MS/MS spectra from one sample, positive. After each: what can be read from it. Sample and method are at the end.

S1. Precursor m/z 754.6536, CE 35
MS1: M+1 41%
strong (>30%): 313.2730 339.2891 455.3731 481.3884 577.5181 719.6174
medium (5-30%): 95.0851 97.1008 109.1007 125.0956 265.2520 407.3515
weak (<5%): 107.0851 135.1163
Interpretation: The ion is C45H88NO7+. Class: Glycerolipids. Estimated probability 0.99. RT 550 s.
Assigned peaks: 95.0851 = C7H11+ | 97.1008 = C7H13+ | 107.0851 = C8H11+ | 109.1007 = C8H13+ | 125.0956 = C8H13O+ | 135.1163 = C10H15+ | 265.2520 = C18H33O+ | 313.2730 = C19H37O3+ | 339.2891 = C21H39O3+ | 407.3515 = C26H47O3+ | 455.3731 = C27H51O5+ | 481.3884 = C29H53O5+ | 577.5181 = C37H69O4+ | 719.6174 = C45H83O6+

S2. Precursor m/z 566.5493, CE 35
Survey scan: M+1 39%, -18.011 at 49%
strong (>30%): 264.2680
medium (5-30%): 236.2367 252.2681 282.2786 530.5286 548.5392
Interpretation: Lipid: Cer 18:1;O2/18:0 (C36H71NO3, [M+H]+). Double-bond positions are not determined. RT 515 s.
Assigned peaks: 236.2367 = C16H30N+ | 252.2681 = C17H34N+ | 264.2680 = C18H34N+ | 282.2786 = C18H36NO+ | 530.5286 = C36H68NO+ | 548.5392 = C36H70NO2+

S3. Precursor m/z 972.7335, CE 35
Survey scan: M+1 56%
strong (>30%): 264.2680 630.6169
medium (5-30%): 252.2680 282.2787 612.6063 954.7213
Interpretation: Ion C54H102NO13+, likely [M+H]+ of C54H101NO13; structure open. Class: Sphingolipids. Estimated probability 0.96. RT 531 s.
Assigned peaks: 252.2680 = C17H34N+ | 264.2680 = C18H34N+ | 282.2787 = C18H36NO+ | 612.6063 = C42H78NO+ | 630.6169 = C42H80NO2+ | 954.7213 = C54H100NO12+

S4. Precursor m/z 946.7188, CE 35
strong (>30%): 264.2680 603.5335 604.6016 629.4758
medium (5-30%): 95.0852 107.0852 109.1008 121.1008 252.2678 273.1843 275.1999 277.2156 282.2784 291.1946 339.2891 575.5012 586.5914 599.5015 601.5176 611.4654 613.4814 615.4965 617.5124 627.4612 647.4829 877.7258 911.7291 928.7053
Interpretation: Ion C52H100NO13+, likely [M+H]+ of C52H99NO13; structure open. Class: Sphingolipids. Estimated probability 0.92. RT 533 s.
Assigned peaks: 95.0852 = C7H11+ | 107.0852 = C8H11+ | 109.1008 = C8H13+ | 121.1008 = C9H13+ | 252.2678 = C17H34N+ | 264.2680 = C18H34N+ | 273.1843 = C18H25O2+ | 275.1999 = C18H27O2+ | 277.2156 = C18H29O2+ | 282.2784 = C18H36NO+ | 291.1946 = C18H27O3+ | 339.2891 = C21H39O3+ | 575.5012 = C37H67O4+ | 586.5914 = C40H76NO+ | 603.5335 = C39H71O4+ | 604.6016 = C40H78NO2+ | 928.7053 = C52H98NO12+

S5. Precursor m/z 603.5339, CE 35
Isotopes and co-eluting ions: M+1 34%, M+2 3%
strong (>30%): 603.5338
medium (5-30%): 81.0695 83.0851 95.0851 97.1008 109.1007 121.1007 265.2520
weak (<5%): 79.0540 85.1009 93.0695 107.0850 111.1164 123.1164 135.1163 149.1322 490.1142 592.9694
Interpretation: The ion is C39H71O4+. Class: Glycerolipids. Estimated probability 1.00. RT 549 s.
Assigned peaks: 79.0540 = C6H7+ | 81.0695 = C6H9+ | 83.0851 = C6H11+ | 85.1009 = C6H13+ | 93.0695 = C7H9+ | 95.0851 = C7H11+ | 97.1008 = C7H13+ | 107.0850 = C8H11+ | 109.1007 = C8H13+ | 111.1164 = C8H15+ | 121.1007 = C9H13+ | 123.1164 = C9H15+ | 135.1163 = C10H15+ | 149.1322 = C11H17+ | 265.2520 = C18H33O+ | 603.5338 = C39H71O4+ (precursor)

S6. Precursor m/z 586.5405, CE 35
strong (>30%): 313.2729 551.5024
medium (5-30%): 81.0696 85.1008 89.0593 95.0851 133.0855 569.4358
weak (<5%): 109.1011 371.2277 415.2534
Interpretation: diacylglycerol; DG 16:0_16:0; C35H68O5; [M+NH4]+. RT 545 s.
Assigned peaks: 81.0696 = C6H9+ | 85.1008 = C6H13+ | 95.0851 = C7H11+ | 109.1011 = C8H13+ | 313.2729 = C19H37O3+ | 551.5024 = C35H67O4+

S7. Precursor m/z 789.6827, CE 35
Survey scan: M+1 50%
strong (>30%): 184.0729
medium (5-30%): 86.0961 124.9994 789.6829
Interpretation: Ion C45H94N2O6P+, likely [M+H]+ of C45H93N2O6P; structure open. Class: Sphingolipids. Estimated probability 0.97. RT 556 s.
Assigned peaks: 86.0961 = C5H12N+ | 124.9994 = C2H6O4P+ | 184.0729 = C5H15NO4P+ | 789.6829 = C45H94N2O6P+ (precursor)

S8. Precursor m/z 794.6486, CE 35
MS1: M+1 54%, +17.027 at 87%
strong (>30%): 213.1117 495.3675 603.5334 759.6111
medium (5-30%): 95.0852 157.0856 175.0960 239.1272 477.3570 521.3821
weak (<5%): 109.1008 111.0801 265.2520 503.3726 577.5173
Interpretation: Ion C47H88NO8+, likely [M+NH4]+ of C47H84O8; structure open. Class: Glycerolipids. Estimated probability 0.99. RT 544 s.
Assigned peaks: 95.0852 = C7H11+ | 109.1008 = C8H13+ | 111.0801 = C7H11O+ | 157.0856 = C8H13O3+ | 175.0960 = C8H15O4+ | 213.1117 = C11H17O4+ | 239.1272 = C13H19O4+ | 265.2520 = C18H33O+ | 477.3570 = C29H49O5+ | 495.3675 = C29H51O6+ | 521.3821 = C31H53O6+ | 577.5173 = C37H69O4+ | 603.5334 = C39H71O4+ | 759.6111 = C47H83O7+

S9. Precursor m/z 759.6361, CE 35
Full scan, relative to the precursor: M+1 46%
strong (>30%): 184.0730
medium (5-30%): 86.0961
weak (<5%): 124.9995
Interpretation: Ion C43H88N2O6P+, likely [M+H]+ of C43H87N2O6P; structure open. Class: Sphingolipids. Estimated probability 0.97. RT 496 s.
Assigned peaks: 86.0961 = C5H12N+ | 124.9995 = C2H6O4P+ | 184.0730 = C5H15NO4P+

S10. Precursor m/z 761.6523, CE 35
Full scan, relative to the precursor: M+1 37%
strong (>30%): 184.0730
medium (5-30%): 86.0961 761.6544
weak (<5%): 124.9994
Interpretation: Level 3: SM 38:0;O2 | C43H89N2O6P | [M+H]+. Sum composition; the individual chains are not resolved. RT 511 s.
Assigned peaks: 86.0961 = C5H12N+ | 124.9994 = C2H6O4P+ | 184.0730 = C5H15NO4P+ | 761.6544 = C43H90N2O6P+ (precursor)

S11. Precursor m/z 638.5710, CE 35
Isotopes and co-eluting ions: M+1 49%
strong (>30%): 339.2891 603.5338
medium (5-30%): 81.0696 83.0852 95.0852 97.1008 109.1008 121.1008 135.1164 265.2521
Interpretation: diacylglycerol; DG 18:1_18:1; C39H72O5; [M+NH4]+. RT 549 s.
Assigned peaks: 81.0696 = C6H9+ | 83.0852 = C6H11+ | 95.0852 = C7H11+ | 97.1008 = C7H13+ | 109.1008 = C8H13+ | 121.1008 = C9H13+ | 135.1164 = C10H15+ | 265.2521 = C18H33O+ | 339.2891 = C21H39O3+ | 603.5338 = C39H71O4+

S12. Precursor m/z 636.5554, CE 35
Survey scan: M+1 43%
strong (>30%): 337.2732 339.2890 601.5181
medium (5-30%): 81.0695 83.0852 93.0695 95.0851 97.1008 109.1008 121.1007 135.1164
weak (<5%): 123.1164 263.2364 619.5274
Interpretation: Head-group and chain ions give diacylglycerol: DG 18:1_18:2, C39H70O5, [M+NH4]+. Double-bond positions are not determined. RT 514 s.
Assigned peaks: 81.0695 = C6H9+ | 83.0852 = C6H11+ | 93.0695 = C7H9+ | 95.0851 = C7H11+ | 97.1008 = C7H13+ | 109.1008 = C8H13+ | 121.1007 = C9H13+ | 123.1164 = C9H15+ | 135.1164 = C10H15+ | 263.2364 = C18H31O+ | 337.2732 = C21H37O3+ | 339.2890 = C21H39O3+ | 601.5181 = C39H69O4+ | 619.5274 = C39H71O5+

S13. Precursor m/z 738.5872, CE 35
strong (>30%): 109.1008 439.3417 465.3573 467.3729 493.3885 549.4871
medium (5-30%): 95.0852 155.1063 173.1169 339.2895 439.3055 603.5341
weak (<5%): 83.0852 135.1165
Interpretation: Tentative composition C43H80NO8+. RT 528 s.
Assigned peaks: 83.0852 = C6H11+ | 95.0852 = C7H11+ | 109.1008 = C8H13+ | 135.1165 = C10H15+ | 155.1063 = C9H15O2+ | 173.1169 = C9H17O3+ | 339.2895 = C21H39O3+ | 439.3055 = C25H43O6+ | 439.3417 = C26H47O5+ | 465.3573 = C28H49O5+ | 467.3729 = C28H51O5+ | 493.3885 = C30H53O5+ | 549.4871 = C35H65O4+ | 603.5341 = C39H71O4+

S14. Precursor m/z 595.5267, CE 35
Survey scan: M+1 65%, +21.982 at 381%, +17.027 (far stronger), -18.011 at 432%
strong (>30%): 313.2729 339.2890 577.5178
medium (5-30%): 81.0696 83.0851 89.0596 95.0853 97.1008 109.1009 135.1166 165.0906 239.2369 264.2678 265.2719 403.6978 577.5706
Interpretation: Ion C37H71O5+, likely [M+H]+ of C37H70O5; structure open. Class: Glycerolipids. Estimated probability 0.99. RT 550 s.
Assigned peaks: 81.0696 = C6H9+ | 83.0851 = C6H11+ | 95.0853 = C7H11+ | 97.1008 = C7H13+ | 109.1009 = C8H13+ | 135.1166 = C10H15+ | 165.0906 = C10H13O2+ | 239.2369 = C16H31O+ | 313.2729 = C19H37O3+ | 339.2890 = C21H39O3+ | 577.5178 = C37H69O4+

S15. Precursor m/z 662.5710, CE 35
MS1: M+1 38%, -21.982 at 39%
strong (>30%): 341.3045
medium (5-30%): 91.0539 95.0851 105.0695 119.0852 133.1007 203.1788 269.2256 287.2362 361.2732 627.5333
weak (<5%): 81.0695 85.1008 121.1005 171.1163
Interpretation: [M+NH4]+ of DG 18:0_20:4, C41H72O5 (rule-based lipid annotation). RT 546 s.
Assigned peaks: 81.0695 = C6H9+ | 85.1008 = C6H13+ | 91.0539 = C7H7+ | 95.0851 = C7H11+ | 105.0695 = C8H9+ | 119.0852 = C9H11+ | 121.1005 = C9H13+ | 133.1007 = C10H13+ | 171.1163 = C13H15+ | 203.1788 = C15H23+ | 269.2256 = C20H29+ | 287.2362 = C20H31O+ | 341.3045 = C21H41O3+ | 361.2732 = C23H37O3+ | 627.5333 = C41H71O4+

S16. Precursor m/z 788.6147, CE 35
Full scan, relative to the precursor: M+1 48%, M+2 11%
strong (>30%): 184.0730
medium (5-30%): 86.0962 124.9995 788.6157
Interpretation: [M+H]+ of PC 36:1, C44H86NO8P. Estimated probability 0.95. RT 496 s.
Assigned peaks: 86.0962 = C5H12N+ | 124.9995 = C2H6O4P+ | 184.0730 = C5H15NO4P+ | 788.6157 = C44H87NO8P+ (precursor)

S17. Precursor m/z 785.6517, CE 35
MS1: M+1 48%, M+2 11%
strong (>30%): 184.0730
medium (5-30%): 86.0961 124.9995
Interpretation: [M+H]+ of SM 40:2;O2, C45H89N2O6P. Estimated probability 0.97. RT 503 s.
Assigned peaks: 86.0961 = C5H12N+ | 124.9995 = C2H6O4P+ | 184.0730 = C5H15NO4P+

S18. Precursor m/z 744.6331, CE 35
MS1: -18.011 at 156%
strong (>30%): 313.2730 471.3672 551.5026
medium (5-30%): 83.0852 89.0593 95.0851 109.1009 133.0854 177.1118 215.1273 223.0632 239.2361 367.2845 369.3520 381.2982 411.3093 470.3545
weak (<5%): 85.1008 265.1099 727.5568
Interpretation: The ion is C43H86NO8+. Class: Glycerolipids. Estimated probability 0.97. RT 538 s.
Assigned peaks: 83.0852 = C6H11+ | 85.1008 = C6H13+ | 95.0851 = C7H11+ | 109.1009 = C8H13+ | 215.1273 = C11H19O4+ | 239.2361 = C16H31O+ | 313.2730 = C19H37O3+ | 367.2845 = C22H39O4+ | 381.2982 = C23H41O4+ | 471.3672 = C27H51O6+ | 551.5026 = C35H67O4+

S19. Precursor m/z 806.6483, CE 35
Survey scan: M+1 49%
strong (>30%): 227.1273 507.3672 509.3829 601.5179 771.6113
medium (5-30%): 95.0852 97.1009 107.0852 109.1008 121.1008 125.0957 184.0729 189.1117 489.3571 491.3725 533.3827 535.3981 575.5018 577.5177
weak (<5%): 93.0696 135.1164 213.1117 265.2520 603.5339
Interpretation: Tentative composition C48H88NO8+. RT 518 s.
Assigned peaks: 93.0696 = C7H9+ | 95.0852 = C7H11+ | 97.1009 = C7H13+ | 107.0852 = C8H11+ | 109.1008 = C8H13+ | 121.1008 = C9H13+ | 125.0957 = C8H13O+ | 135.1164 = C10H15+ | 189.1117 = C9H17O4+ | 213.1117 = C11H17O4+ | 227.1273 = C12H19O4+ | 265.2520 = C18H33O+ | 489.3571 = C30H49O5+ | 491.3725 = C30H51O5+ | 507.3672 = C30H51O6+ | 509.3829 = C30H53O6+ | 533.3827 = C32H53O6+ | 535.3981 = C32H55O6+ | 575.5018 = C37H67O4+ | 577.5177 = C37H69O4+ | 601.5179 = C39H69O4+ | 603.5339 = C39H71O4+ | 771.6113 = C48H83O7+

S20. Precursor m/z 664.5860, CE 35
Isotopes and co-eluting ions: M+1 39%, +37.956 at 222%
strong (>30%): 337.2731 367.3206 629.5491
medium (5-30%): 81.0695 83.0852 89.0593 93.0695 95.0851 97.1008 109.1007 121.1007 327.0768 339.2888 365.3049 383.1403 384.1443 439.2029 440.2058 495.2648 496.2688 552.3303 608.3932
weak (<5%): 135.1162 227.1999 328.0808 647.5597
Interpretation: Level 3: DG 38:3 | C41H74O5 | [M+NH4]+. Only the total of carbons and double bonds is known. RT 556 s.
Assigned peaks: 81.0695 = C6H9+ | 83.0852 = C6H11+ | 93.0695 = C7H9+ | 95.0851 = C7H11+ | 97.1008 = C7H13+ | 109.1007 = C8H13+ | 121.1007 = C9H13+ | 135.1162 = C10H15+ | 227.1999 = C14H27O2+ | 337.2731 = C21H37O3+ | 339.2888 = C21H39O3+ | 365.3049 = C23H41O3+ | 367.3206 = C23H43O3+ | 629.5491 = C41H73O4+ | 647.5597 = C41H75O5+

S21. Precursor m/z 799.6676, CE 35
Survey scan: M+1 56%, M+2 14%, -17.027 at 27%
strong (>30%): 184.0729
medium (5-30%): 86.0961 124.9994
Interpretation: [M+H]+ of SM 41:2;O2, C46H91N2O6P. Estimated probability 0.97. RT 518 s.
Assigned peaks: 86.0961 = C5H12N+ | 124.9994 = C2H6O4P+ | 184.0729 = C5H15NO4P+

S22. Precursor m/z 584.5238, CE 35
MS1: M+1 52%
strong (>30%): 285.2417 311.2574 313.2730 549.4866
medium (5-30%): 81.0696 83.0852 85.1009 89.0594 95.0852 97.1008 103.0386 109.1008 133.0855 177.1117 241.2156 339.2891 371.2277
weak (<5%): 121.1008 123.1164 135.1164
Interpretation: Lipid: DG 32:1 (C35H66O5, [M+NH4]+). RT 504 s.
Assigned peaks: 81.0696 = C6H9+ | 83.0852 = C6H11+ | 85.1009 = C6H13+ | 95.0852 = C7H11+ | 97.1008 = C7H13+ | 103.0386 = C4H7O3+ | 109.1008 = C8H13+ | 121.1008 = C9H13+ | 123.1164 = C9H15+ | 135.1164 = C10H15+ | 241.2156 = C15H29O2+ | 285.2417 = C17H33O3+ | 311.2574 = C19H35O3+ | 313.2730 = C19H37O3+ | 339.2891 = C21H39O3+ | 549.4866 = C35H65O4+

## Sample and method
Acquired on: Obitrap ID-X Tribrid
Run type: pooled QC
Method: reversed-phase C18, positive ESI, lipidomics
Sample metadata: material: Bone
Dataset: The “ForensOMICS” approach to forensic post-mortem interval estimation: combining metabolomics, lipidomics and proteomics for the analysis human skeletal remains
